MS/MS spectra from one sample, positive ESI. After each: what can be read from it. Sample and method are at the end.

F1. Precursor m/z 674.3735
55.0550 14 C4H7+
57.0343 13 C3H5O+
67.0549 26 C5H7+
79.0548 23 C6H7+
81.0341 94 C5H5O+
81.0705 27 C6H9+
83.0497 12 C5H7O+
83.0860 25 C6H11+
85.0290 18 C4H5O2+
91.0548 32 C7H7+
93.0704 19 C7H9+
95.0496 34 C6H7O+
95.0859 14 C7H11+
105.0701 25 C8H9+
107.0491 8 C7H7O+
111.0805 9 C7H11O+
119.0858 18 C9H11+
121.1012 11 C9H13+
129.0699 14 C10H9+
131.0854 14 C10H11+
133.1010 10 C10H13+
147.1169 13 C11H15+
149.0958 8 C10H13O+
157.1010 10 C12H13+
175.1119 14 C12H15O+
193.1224 46 C12H17O2+
211.1324 27 C12H19O3+
267.1588 100 C15H23O4+
285.1689 25 C15H25O5+
367.2270 11 C24H31O3+
385.2372 8
433.2582 13 C25H37O6+
441.2639 8
459.2738 51
477.2839 40 C27H41O7+ (C6H15NO6 lost)
578.1052 16
Assignment: C33H56NO13+; most likely C33H52O13 as [M+NH4]+. No structure assigned. Estimated probability 0.91. Energy setting: 27.5.

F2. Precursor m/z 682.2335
89.0391 4 C7H5+
97.0288 13 C5H5O2+
117.0336 15 C8H5O+
145.0283 44 C9H5O2+
149.0596 6 C9H9O2+
167.0340 4
177.0544 100 C10H9O3+
178.0579 4
189.0546 4 C11H9O3+
291.0857 4 C15H15O6+
292.1903 5 C17H26NO3+
315.0496 3
345.0964 17 C18H17O7+
Assignment: C31H40NO16+; most likely C31H36O16 as [M+NH4]+. No structure assigned. Estimated probability 0.97. Energy setting: 27.5.
Candidates for C31H36O16 [M+NH4]+, with the chance of each: COc1cc(C=CC(=O)OCC2(O)COC(OCC3OC(Oc4cc(O)c5c(c4)CC(C)OC5=O)C(O)C(O)C3O)C2O)ccc1O (in silico), p=11% | none of these, p=89%

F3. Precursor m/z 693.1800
67.0549 11 C5H7+
95.0497 5 C6H7O+
147.0436 7 C9H7O2+
149.0593 4 C9H9O2+
151.0753 6 C9H11O2+
163.0388 4 C9H7O3+
167.0703 6 C9H11O3+
177.0542 8 C10H9O3+
178.0625 10 C10H10O3+•
181.0858 4 C10H13O3+
191.0702 10 C11H11O3+
205.0493 9 C11H9O4+
301.0669 4
312.0625 8 C17H12O6+•
313.0708 4 C17H13O6+
344.0895 4
345.0980 7 C18H17O7+
399.1069 8 C21H19O8+
483.1069 4 C28H19O8+
513.1573 5
517.1044 10
519.1276 10 C28H23O10+ (C7H10O5 lost)
531.1688 7
541.1494 5 C31H25O9+ (C4H8O6 lost)
545.1017 6
559.1595 13 C31H27O10+ (C4H6O5 lost)
561.1752 5 C31H29O10+ (C4H4O5 lost)
563.1179 35 C29H23O12+ (C6H10O3 lost)
585.1757 12 C33H29O10+ (C2H4O5 lost)
587.1524 4 C32H27O11+ (C3H6O4 lost)
603.1854 29 C33H31O11+ (C2H2O4 lost)
629.1646 46 C34H29O12+ (CH2O2 + H2O lost)
647.1779 9 C34H31O13+ (CH2O2 lost)
657.1573 6
675.1702 30 C35H31O14+ (H2O lost)
693.1794 100 C35H33O15+ (precursor)
Assignment: Ion formula probably C35H33O15+. Estimated probability 0.79. Energy setting: 27.5.
Candidates for C35H32O15 [M+H]+, with the chance of each: COc1cc(C=CC(=O)OC2C(OC(=O)C=Cc3ccc(O)c(O)c3)CC(O)(C(=O)O)CC2OC(=O)C=Cc2ccc(O)c(O)c2)ccc1O, p=19% | COC1C(OC(=O)C=Cc2ccc(O)c(O)c2)CC(OC(=O)C=Cc2ccc(O)c(O)c2)(C(=O)O)CC1OC(=O)C=Cc1ccc(O)c(O)c1, p=3% | none of these, p=78%

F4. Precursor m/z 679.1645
89.0390 6 C7H5+
109.0287 5 C6H5O2+
117.0335 20 C8H5O+
145.0282 62 C9H5O2+
149.0596 8 C9H9O2+
161.0595 4 C10H9O2+
177.0544 100 C10H9O3+
178.0597 3
186.0543 3
215.0700 6 C13H11O3+
233.0804 4
243.0649 5 C14H11O4+
255.0648 14 C15H11O4+
257.0802 4
261.0754 32 C14H13O5+
263.0543 4
285.0755 7 C16H13O5+
303.0858 8 C16H15O6+
315.0500 6 C16H11O7+
345.0961 6 C18H17O7+
407.0955 4
425.1070 9 C19H21O11+
647.1740 4
661.1906 13
Assignment: C34H31O15+; most likely C34H30O15 as [M+H]+. No structure assigned. Estimated probability 0.94. Energy setting: 27.5.

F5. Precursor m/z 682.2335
89.0391 4 C7H5+
97.0288 13 C5H5O2+
117.0336 15 C8H5O+
145.0283 44 C9H5O2+
149.0596 6 C9H9O2+
167.0340 4
177.0544 100 C10H9O3+
178.0579 4
189.0546 4 C11H9O3+
291.0857 4 C15H15O6+
292.1903 5 C17H26NO3+
315.0496 3
345.0964 17 C18H17O7+
Assignment: C31H40NO16+; most likely C31H36O16 as [M+NH4]+. No structure assigned. Likely class: Cinnamic acids and derivatives. Estimated probability 0.97. Energy setting: 27.5.
Candidates for C31H36O16 [M+NH4]+, with the chance of each: COc1cc(C=CC(=O)OCC2(O)COC(OCC3OC(Oc4cc(O)c5c(c4)CC(C)OC5=O)C(O)C(O)C3O)C2O)ccc1O (in silico), p=11% | none of these, p=89%

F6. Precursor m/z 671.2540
69.0705 3
83.0498 6 C5H7O+
97.0288 22 C5H5O2+
97.0652 6 C6H9O+
105.0703 5 C8H9+
121.0650 4 C8H9O+
125.0598 10 C7H9O2+
127.0390 100 C6H7O3+
143.0702 7 C7H11O3+
145.1011 7 C11H13+
173.0961 7 C12H13O+
187.1116 5 C13H15O+
205.1221 5 C13H17O2+
215.1064 6 C14H15O2+
233.1167 4
289.0918 5 C12H17O8+
311.1279 4
329.1386 4
347.1489 5 C19H23O6+
Assignment: Ion formula C31H43O16+; adduct and structure open. Estimated probability 0.94. Energy setting: 27.5.

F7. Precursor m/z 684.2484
53.0394 4 C4H5+
69.0342 11 C4H5O+
79.0548 5 C6H7+
81.0340 20 C5H5O+
85.0289 28 C4H5O2+
87.0081 10 C3H3O3+
97.0287 15 C5H5O2+
99.0445 6 C5H7O2+
105.0185 7 C3H5O4+
107.0493 10 C7H7O+
109.0286 12 C6H5O2+
115.0545 7 C9H7+
117.0700 14 C9H9+
127.0390 21 C6H7O3+
145.0494 7 C6H9O4+
145.0645 39 C10H9O+
156.0566 7
159.0289 7 C6H7O5+
159.0804 6 C11H11O+
167.0702 50 C9H11O3+
173.0596 61 C11H9O2+
187.0752 7 C12H11O2+
190.0621 36 C11H10O3+•
202.0620 5
203.0698 6 C12H11O3+
205.0857 100 C12H13O3+
217.0857 44 C13H13O3+
219.1013 5 C13H15O3+
235.0960 29 C13H15O4+
247.0969 8 C14H15O4+
265.1069 35 C14H17O5+
315.0853 8 C17H15O6+
330.1093 14 C18H18O6+•
351.1228 5 C21H19O5+
383.1484 15 C22H23O6+
401.1590 18 C22H25O7+
Assignment: C31H42NO16+; most likely C31H38O16 as [M+NH4]+. No structure assigned. Likely class: Lignan glycosides. Estimated probability 1.00. Energy setting: 27.5.
Candidates for C31H38O16 [M+NH4]+, with the chance of each: COc1cc(C2OCC3C(c4cc(OC)c(OC5OC(COC(=O)CC(=O)O)C(O)C(O)C5O)c(OC)c4)OCC23)cc(OC)c1O (in silico), p=21% | none of these, p=79%

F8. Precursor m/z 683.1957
69.0342 10 C4H5O+
89.0390 4
117.0336 13 C8H5O+
127.0389 4 C6H7O3+
145.0282 41 C9H5O2+
149.0595 5 C9H9O2+
177.0544 100 C10H9O3+
315.0493 5 C16H11O7+
321.0965 9 C16H17O7+
339.1070 10 C16H19O8+
345.0965 13 C18H17O7+
Assignment: Ion formula C34H35O15+; adduct and structure open. Estimated probability 0.99. Energy setting: 27.5.

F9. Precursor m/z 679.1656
89.0390 6 C7H5+
97.0288 3
109.0286 6 C6H5O2+
117.0336 20 C8H5O+
145.0282 62 C9H5O2+
147.0439 6 C9H7O2+
149.0596 7 C9H9O2+
177.0544 100 C10H9O3+
178.0582 3
199.0752 3
215.0699 5 C13H11O3+
233.0799 4 C13H13O4+
243.0650 3
255.0648 17 C15H11O4+
261.0753 31 C14H13O5+
285.0753 7 C16H13O5+
303.0860 7 C16H15O6+
407.0973 4
425.1077 9 C19H21O11+
661.1716 4
Assignment: C34H31O15+; most likely C34H30O15 as [M+H]+. No structure assigned. Estimated probability 0.95. Energy setting: 27.5.

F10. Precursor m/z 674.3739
55.0551 11 C4H7+
57.0343 11 C3H5O+
67.0550 19 C5H7+
69.0706 7 C5H9+
79.0548 19 C6H7+
81.0341 88 C5H5O+
81.0704 23 C6H9+
83.0496 8 C5H7O+
83.0861 18 C6H11+
85.0290 12 C4H5O2+
91.0547 25 C7H7+
93.0703 15 C7H9+
95.0496 27 C6H7O+
95.0860 10 C7H11+
105.0702 20 C8H9+
107.0495 9 C7H7O+
107.0859 8 C8H11+
111.0805 8 C7H11O+
119.0856 16 C9H11+
121.1012 9 C9H13+
129.0702 9 C10H9+
131.0856 12 C10H11+
133.1012 7 C10H13+
147.1168 11 C11H15+
157.1010 11 C12H13+
175.1118 9 C12H15O+
193.1222 31 C12H17O2+
211.1326 19 C12H19O3+
267.1588 100 C15H23O4+
285.1690 19 C15H25O5+
367.2262 11 C24H31O3+
385.2372 10
433.2563 9
459.2739 47
477.2843 50 C27H41O7+ (C6H15NO6 lost)
578.1038 7
Assignment: C33H56NO13+; most likely C33H52O13 as [M+NH4]+. No structure assigned. Estimated probability 0.91. Energy setting: 27.5.

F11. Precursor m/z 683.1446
69.0342 10 C4H5O+
81.0341 5 C5H5O+
85.0289 8 C4H5O2+
87.0082 5 C3H3O3+
97.0288 9 C5H5O2+
109.0286 4
127.0389 6 C6H7O3+
153.0181 3
159.0288 4
229.0493 4
231.0499 3
303.0495 100 C15H11O7+
304.0526 3
359.1121 4 C19H19O7+
Assignment: Ion formula C29H31O19+; adduct and structure open. Estimated probability 1.00. Energy setting: 27.5.

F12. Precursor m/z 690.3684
55.0551 21 C4H7+
57.0343 11 C3H5O+
67.0550 25 C5H7+
79.0548 29 C6H7+
81.0341 49 C5H5O+
81.0704 33 C6H9+
83.0497 15 C5H7O+
83.0860 22 C6H11+
85.0289 22 C4H5O2+
86.0606 14
91.0546 30 C7H7+
93.0703 30 C7H9+
95.0495 22 C6H7O+
95.0860 14 C7H11+
97.0287 10 C5H5O2+
105.0702 20 C8H9+
107.0495 12 C7H7O+
107.0859 15 C8H11+
116.1072 32
119.0855 18 C9H11+
121.1012 11 C9H13+
135.1167 11 C10H15+
145.1010 14 C11H13+
147.1166 10 C11H15+
163.1116 18 C11H15O+
175.1120 9 C12H15O+
193.1222 27 C12H17O2+
211.1326 43 C12H19O3+
227.1270 10 C12H19O4+
267.1589 14 C15H23O4+
283.1537 48 C15H23O5+
285.1692 36 C15H25O5+
344.2426 34 C18H34NO5+
475.2685 17
493.2786 100 C27H41O8+ (C6H15NO6 lost)
592.2950 22 C27H46NO13+ (C6H10O lost)
Assignment: Ion formula C33H56NO14+; adduct and structure open. Estimated probability 0.93. Energy setting: 27.5.

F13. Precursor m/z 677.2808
93.0703 23 C7H9+
94.0656 26 C6H8N+
95.0734 25
96.0812 48 C6H10N+
97.0650 23 C6H9O+
108.0810 31 C7H10N+
110.0967 86 C7H12N+
120.0444 18 C7H6NO+
120.0809 57 C8H10N+
138.0913 98 C8H12NO+
145.0286 18 C9H5O2+
166.0863 87 C9H12NO2+
177.0544 34 C10H9O3+
249.1023 23 C16H13N2O+
251.1182 38 C16H15N2O+
263.1176 15 C17H15N2O+
269.1281 44 C16H17N2O2+
315.0506 18
345.0966 24 C18H17O7+
400.1652 20 C24H22N3O3+
416.1599 48 C24H22N3O4+
428.1599 19 C25H22N3O4+
434.1708 56 C24H24N3O5+
446.1710 97 C25H24N3O5+
462.1663 16 C25H24N3O6+
480.1754 16 C25H26N3O7+ (C10H15NO3 lost)
506.1936 17
512.2021 38 C26H30N3O8+ (C9H11NO2 lost)
524.2009 17 C27H30N3O8+ (C8H11NO2 lost)
581.2379 27
599.2504 83 C33H35N4O7+ (C2H6O3 lost)
617.2606 20 C33H37N4O8+ (C2H4O2 lost)
627.2440 27 C34H35N4O8+ (CH6O2 lost)
645.2547 100 C34H37N4O9+ (CH4O lost)
659.1754 94
677.2797 76 C35H41N4O10+ (precursor)
Assignment: C35H41N4O10+; most likely C35H40N4O10 as [M+H]+. No structure assigned. Estimated probability 0.92. Energy setting: 27.5.
Candidates for C35H40N4O10 [M+H]+, with the chance of each: COC(=O)C1C(=O)c2c([nH]c(Cc3[nH]c(C=O)c(C)c3CCO)c2C)C1=C1N=C(C=C2NC(=O)C(C(O)CO)=C2C)C(C)C1CCC(=O)O (in silico), p=15% | none of these, p=85%

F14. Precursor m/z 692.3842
55.0550 34 C4H7+
57.0342 20 C3H5O+
67.0549 100 C5H7+
69.0706 19 C5H9+
79.0548 45 C6H7+
81.0341 15 C5H5O+
81.0704 78 C6H9+
83.0497 10 C5H7O+
83.0861 23 C6H11+
85.0289 19 C4H5O2+
91.0547 30 C7H7+
93.0703 43 C7H9+
95.0860 23 C7H11+
97.0652 12 C6H9O+
97.1016 18 C7H13+
105.0702 13 C8H9+
107.0858 31 C8H11+
109.1014 54 C8H13+
119.0856 10 C9H11+
121.1013 13 C9H13+
125.0962 17 C8H13O+
131.0854 10 C10H11+
133.1011 13 C10H13+
135.1167 12 C10H15+
149.1325 14 C11H17+
163.1116 10 C11H15O+
173.1171 18 C9H17O3+
195.1378 17 C12H19O2+
227.1277 9 C12H19O4+
229.1432 55 C12H21O4+
267.1585 10 C15H23O4+
269.1744 58 C15H25O4+
301.1640 19 C15H25O6+
423.2737 34 C24H39O6+
495.2947 56 C27H43O8+ (C6H15NO6 lost)
513.3055 24 C27H45O9+ (C6H13NO5 lost)
Assignment: C33H58NO14+; most likely C33H54O14 as [M+NH4]+. No structure assigned. Estimated probability 0.95. Energy setting: 27.5.

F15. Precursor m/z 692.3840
55.0550 12 C4H7+
57.0343 10 C3H5O+
67.0549 32 C5H7+
69.0706 17 C5H9+
71.0497 4 C4H7O+
79.0548 20 C6H7+
81.0341 5 C5H5O+
81.0704 86 C6H9+
83.0498 9 C5H7O+
83.0860 11 C6H11+
85.0290 4 C4H5O2+
85.0652 7 C5H9O+
91.0546 27 C7H7+
93.0704 17 C7H9+
95.0860 23 C7H11+
97.0287 4 C5H5O2+
97.0651 8 C6H9O+
99.0809 5 C6H11O+
105.0701 35 C8H9+
107.0857 16 C8H11+
109.0650 7 C7H9O+
119.0857 28 C9H11+
121.1012 23 C9H13+
123.0805 5 C8H11O+
123.1169 34 C9H15+
127.0754 4 C7H11O2+
133.1012 4 C10H13+
147.1166 78 C11H15+
165.1274 31 C11H17O+
183.1376 4
229.1435 9 C12H21O4+
267.1588 88 C15H23O4+
285.1692 100 C15H25O5+
459.2726 4
477.2843 22
495.2948 84 C27H43O8+ (C6H15NO6 lost)
Assignment: C33H58NO14+; most likely C33H54O14 as [M+NH4]+. No structure assigned. Estimated probability 0.98. Energy setting: 27.5.

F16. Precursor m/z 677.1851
97.0650 3
147.0443 4
149.0595 4
177.0545 8 C10H9O3+
178.0621 4
191.0701 9 C11H11O3+
205.0490 4
312.0623 4
383.1134 5 C21H19O7+
421.0545 11 C22H13O9+
451.1022 19 C24H19O9+
530.1506 5
531.0946 4
562.1102 11 C29H22O12+•
563.1165 7 C29H23O12+ (C6H10O2 lost)
613.1697 3
641.1650 6 C35H29O12+ (2 H2O lost)
659.1754 100 C35H31O13+ (H2O lost)
660.1774 8
677.1821 5 C35H33O14+ (precursor)
Assignment: Ion formula probably C35H33O14+. Estimated probability 0.77. Energy setting: 27.5.

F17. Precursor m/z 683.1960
167.0336 14 C8H7O4+
245.0441 5 C13H9O5+
287.0544 8 C15H11O6+
315.0493 32 C16H11O7+
330.0726 14 C17H14O7+•
345.0961 100 C18H17O7+
346.0994 4
Assignment: Ion formula C34H35O15+; adduct and structure open. Estimated probability 0.97. Energy setting: 27.5.

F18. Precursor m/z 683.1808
97.0288 25 C5H5O2+
117.0336 5 C8H5O+
127.0390 100 C6H7O3+
145.0283 15 C9H5O2+
167.0339 12 C8H7O4+
177.0545 28 C10H9O3+
245.0806 5 C14H13O4+
291.0859 8 C15H15O6+
375.0916 5 C15H19O11+
Assignment: C30H35O18+; most likely C30H34O18 as [M+H]+. No structure assigned. Estimated probability 0.76. Energy setting: 27.5.
